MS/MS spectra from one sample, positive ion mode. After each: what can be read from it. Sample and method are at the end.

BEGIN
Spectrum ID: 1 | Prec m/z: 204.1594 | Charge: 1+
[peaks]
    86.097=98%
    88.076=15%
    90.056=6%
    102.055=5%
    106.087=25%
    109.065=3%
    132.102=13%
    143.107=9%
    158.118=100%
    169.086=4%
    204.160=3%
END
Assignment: Ion formula C10H22NO3+; adduct and structure open. Estimated probability 0.95. Elutes at 10.5 min.
Annotated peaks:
m/z 86.097 C5H12N+
m/z 88.076 C4H10NO+
m/z 90.056 C3H8NO2+
m/z 102.055 C4H8NO2+
m/z 106.087 C4H12NO2+ (loss of C6H10O)
m/z 132.102 C6H14NO2+ (loss of C4H8O)
m/z 143.107 C8H15O2+ (loss of C2H7NO)
m/z 158.118 C8H16NO2+ (loss of C2H6O)
m/z 204.160 C10H22NO3+ precursor

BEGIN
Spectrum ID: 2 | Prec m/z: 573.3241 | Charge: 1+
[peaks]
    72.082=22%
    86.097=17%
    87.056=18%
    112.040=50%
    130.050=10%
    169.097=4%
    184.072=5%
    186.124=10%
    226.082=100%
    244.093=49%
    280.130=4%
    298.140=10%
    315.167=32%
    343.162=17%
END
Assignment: Ion C25H45N6O9+, likely [M+H]+ of C25H44N6O9; structure open. Class: Carboxylic acids and derivatives. Estimated probability 0.98. Elutes at 10.3 min.
Annotated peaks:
m/z 72.082 C4H10N+
m/z 86.097 C5H12N+
m/z 87.056 C3H7N2O+
m/z 112.040 C5H6NO2+
m/z 130.050 C5H8NO3+
m/z 184.072 C7H10N3O3+
m/z 186.124 C8H16N3O2+
m/z 226.082 C9H12N3O4+
m/z 244.093 C9H14N3O5+
m/z 298.140 C13H20N3O5+
m/z 343.162 C14H23N4O6+

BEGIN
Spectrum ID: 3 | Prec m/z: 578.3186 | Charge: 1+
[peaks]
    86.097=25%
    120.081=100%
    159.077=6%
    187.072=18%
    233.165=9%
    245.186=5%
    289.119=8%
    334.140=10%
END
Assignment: Ion C28H44N5O8+, likely [M+H]+ of C28H43N5O8; structure open. Class: Polypeptides. Estimated probability 0.97. Elutes at 10.3 min.
Annotated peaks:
m/z 86.097 C5H12N+
m/z 120.081 C8H10N+
m/z 159.077 C6H11N2O3+
m/z 187.072 C7H11N2O4+
m/z 233.165 C14H21N2O+
m/z 245.186 C12H25N2O3+
m/z 289.119 C15H17N2O4+
m/z 334.140 C16H20N3O5+

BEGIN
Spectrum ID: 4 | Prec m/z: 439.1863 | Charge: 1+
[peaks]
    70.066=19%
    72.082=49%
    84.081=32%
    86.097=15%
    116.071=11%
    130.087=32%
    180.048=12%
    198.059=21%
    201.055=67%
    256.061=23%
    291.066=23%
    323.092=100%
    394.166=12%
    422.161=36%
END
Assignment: Tentative composition C24H27N2O6+. Estimated probability 0.88. Elutes at 10.5 min.
Annotated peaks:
m/z 70.066 C4H8N+
m/z 72.082 C4H10N+
m/z 84.081 C5H10N+
m/z 86.097 C5H12N+
m/z 116.071 C5H10NO2+
m/z 130.087 C6H12NO2+
m/z 201.055 C12H9O3+
m/z 256.061 C14H10NO4+
m/z 291.066 C18H11O4+
m/z 323.092 C19H15O5+
m/z 394.166 C23H24NO5+ (loss of CH3NO)
m/z 422.161 C24H24NO6+ (loss of NH3)

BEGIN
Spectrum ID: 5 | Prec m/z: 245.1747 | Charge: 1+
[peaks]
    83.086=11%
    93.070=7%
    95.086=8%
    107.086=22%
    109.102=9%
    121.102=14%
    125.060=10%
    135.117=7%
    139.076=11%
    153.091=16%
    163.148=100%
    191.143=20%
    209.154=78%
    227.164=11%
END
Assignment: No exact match. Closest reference: 3-hydroxylauric acid, CCCCCCCCCC(O)CC(=O)O ([M+H]+ 217.1798), shifted by +27.9949 (+CO). Likely C13H24O4, observed as [M+H]+. The formula is firmer than the structure. Elutes at 10.5 min.
Annotated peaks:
m/z 83.086 C6H11+
m/z 93.070 C7H9+
m/z 95.086 C7H11+
m/z 107.086 C8H11+
m/z 109.102 C8H13+
m/z 121.102 C9H13+
m/z 125.060 C7H9O2+
m/z 135.117 C10H15+
m/z 163.148 C12H19+ (loss of CH6O4)
m/z 191.143 C13H19O+ (loss of 3 H2O)
m/z 209.154 C13H21O2+ (loss of 2 H2O)
m/z 227.164 C13H23O3+ (loss of H2O)

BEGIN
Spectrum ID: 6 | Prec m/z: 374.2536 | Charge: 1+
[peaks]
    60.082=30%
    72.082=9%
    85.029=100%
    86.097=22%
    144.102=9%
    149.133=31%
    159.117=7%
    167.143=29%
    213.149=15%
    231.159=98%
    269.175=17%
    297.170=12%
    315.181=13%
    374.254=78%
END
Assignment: [M+H]+ of CAR 12:1;O2, C19H35NO6 (rule-based lipid annotation). Elutes at 10.4 min.
Annotated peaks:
m/z 60.082 C3H10N+
m/z 72.082 C4H10N+
m/z 85.029 C4H5O2+
m/z 86.097 C5H12N+
m/z 144.102 C7H14NO2+
m/z 149.133 C11H17+
m/z 159.117 C12H15+
m/z 167.143 C11H19O+
m/z 213.149 C12H21O3+
m/z 231.159 C12H23O4+
m/z 269.175 C15H25O4+
m/z 297.170 C16H25O5+ (loss of C3H11NO)
m/z 315.181 C16H27O6+ (loss of C3H9N)
m/z 374.254 C19H36NO6+ precursor

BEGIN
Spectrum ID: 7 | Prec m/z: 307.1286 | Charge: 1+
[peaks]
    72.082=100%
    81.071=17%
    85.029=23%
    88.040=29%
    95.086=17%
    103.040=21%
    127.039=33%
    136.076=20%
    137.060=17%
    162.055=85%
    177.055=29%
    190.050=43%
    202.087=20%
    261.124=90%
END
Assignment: Ion C15H19N2O5+, likely [M+H]+ of C15H18N2O5; structure open. Estimated probability 0.82. Elutes at 10.4 min.
Annotated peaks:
m/z 72.082 C4H10N+
m/z 81.071 C6H9+
m/z 85.029 C4H5O2+
m/z 88.040 C3H6NO2+
m/z 95.086 C7H11+
m/z 103.040 C4H7O3+
m/z 127.039 C6H7O3+
m/z 136.076 C8H10NO+
m/z 137.060 C8H9O2+
m/z 162.055 C9H8NO2+
m/z 177.055 C10H9O3+
m/z 190.050 C10H8NO3+
m/z 202.087 C12H12NO2+
m/z 261.124 C14H17N2O3+ (loss of CH2O2)

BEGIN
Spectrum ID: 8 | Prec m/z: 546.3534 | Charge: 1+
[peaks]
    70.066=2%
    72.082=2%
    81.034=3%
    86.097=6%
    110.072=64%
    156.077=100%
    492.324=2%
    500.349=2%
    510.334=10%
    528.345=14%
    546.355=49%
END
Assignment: Ion C30H48N3O6+, likely [M+H]+ of C30H47N3O6; structure open. Class: Steroids and steroid derivatives. Estimated probability 0.99. Elutes at 10.3 min.
Chance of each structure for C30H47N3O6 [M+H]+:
His-CA, CC(CCC(=O)NC(Cc1cnc[nH]1)C(=O)O)C1CCC2C3C(O)CC4CC(O)CCC4(C)C3CC(O)C12C (14%)
His-bMCA, CC(CCC(=O)NC(Cc1cnc[nH]1)C(=O)O)C1CCC2C3C(O)C(O)C4CC(O)CCC4(C)C3CCC12C (in silico) (8%)
other (78%)
Annotated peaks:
m/z 86.097 C5H12N+
m/z 110.072 C5H8N3+
m/z 156.077 C6H10N3O2+
m/z 510.334 C30H44N3O4+ (loss of 2 H2O)
m/z 528.345 C30H46N3O5+ (loss of H2O)
m/z 546.355 C30H48N3O6+ precursor

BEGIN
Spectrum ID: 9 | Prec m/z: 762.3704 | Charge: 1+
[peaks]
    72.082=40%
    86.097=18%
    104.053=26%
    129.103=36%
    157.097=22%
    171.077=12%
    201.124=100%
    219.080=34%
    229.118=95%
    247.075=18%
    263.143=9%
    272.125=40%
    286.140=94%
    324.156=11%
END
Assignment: Ion formula C32H56N7O12S+; adduct and structure open. Class: Carboxylic acids and derivatives. Estimated probability 0.99. Elutes at 10.3 min.
Annotated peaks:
m/z 72.082 C4H10N+
m/z 86.097 C5H12N+
m/z 104.053 C4H10NS+
m/z 129.103 C6H13N2O+
m/z 157.097 C7H13N2O2+
m/z 171.077 C7H11N2O3+
m/z 201.124 C9H17N2O3+
m/z 229.118 C10H17N2O4+
m/z 272.125 C11H18N3O5+
m/z 286.140 C12H20N3O5+
m/z 324.156 C15H22N3O5+

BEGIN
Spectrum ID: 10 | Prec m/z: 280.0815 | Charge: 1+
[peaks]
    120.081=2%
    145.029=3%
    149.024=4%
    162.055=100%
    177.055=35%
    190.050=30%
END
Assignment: Tentative composition C13H14NO6+. Estimated probability 0.51. Elutes at 10.5 min.
Annotated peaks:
m/z 162.055 C9H8NO2+
m/z 177.055 C10H9O3+
m/z 190.050 C10H8NO3+ (loss of C3H6O3)

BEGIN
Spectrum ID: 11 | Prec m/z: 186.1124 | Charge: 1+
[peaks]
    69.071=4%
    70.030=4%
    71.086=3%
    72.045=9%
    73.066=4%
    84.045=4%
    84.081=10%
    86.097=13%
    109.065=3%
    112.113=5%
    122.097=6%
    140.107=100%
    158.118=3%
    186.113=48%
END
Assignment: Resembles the [M+H]+ spectrum of 2-methyl-2-(piperidin-1-yl)propanoic acid (CC(C)(C(=O)O)N1CCCCC1, m/z 172.1332); the precursor differs by +O -H2. That gives C9H15NO3 ([M+H]+). The formula is firmer than the structure. Elutes at 10.5 min.
Annotated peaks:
m/z 69.071 C5H9+
m/z 70.030 C3H4NO+
m/z 72.045 C3H6NO+
m/z 84.045 C4H6NO+
m/z 84.081 C5H10N+
m/z 86.097 C5H12N+
m/z 140.107 C8H14NO+ (loss of CH2O2)
m/z 186.113 C9H16NO3+ precursor

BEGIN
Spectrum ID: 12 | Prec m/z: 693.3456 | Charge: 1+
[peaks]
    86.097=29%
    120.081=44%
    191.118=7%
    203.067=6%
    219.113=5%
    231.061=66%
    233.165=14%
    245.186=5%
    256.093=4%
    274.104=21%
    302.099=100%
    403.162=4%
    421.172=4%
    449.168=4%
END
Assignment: Ion C32H49N6O11+, likely [M+H]+ of C32H48N6O11; structure open. Estimated probability 0.99. Elutes at 10.4 min.
Annotated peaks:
m/z 86.097 C5H12N+
m/z 120.081 C8H10N+
m/z 191.118 C11H15N2O+
m/z 203.067 C7H11N2O5+
m/z 219.113 C12H15N2O2+
m/z 231.061 C8H11N2O6+
m/z 233.165 C14H21N2O+
m/z 245.186 C12H25N2O3+
m/z 274.104 C10H16N3O6+
m/z 449.168 C20H25N4O8+

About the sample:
Organism or sample type: Mus musculus
Instrument: Q-Exactive
Study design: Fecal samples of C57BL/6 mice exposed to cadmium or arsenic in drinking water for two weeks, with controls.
Method: nanoLC Q-Exactive positive DDA
Strain: C57BL/6
Time: 2 weeks exposure
Medium: drinking water
Material: feces
Title: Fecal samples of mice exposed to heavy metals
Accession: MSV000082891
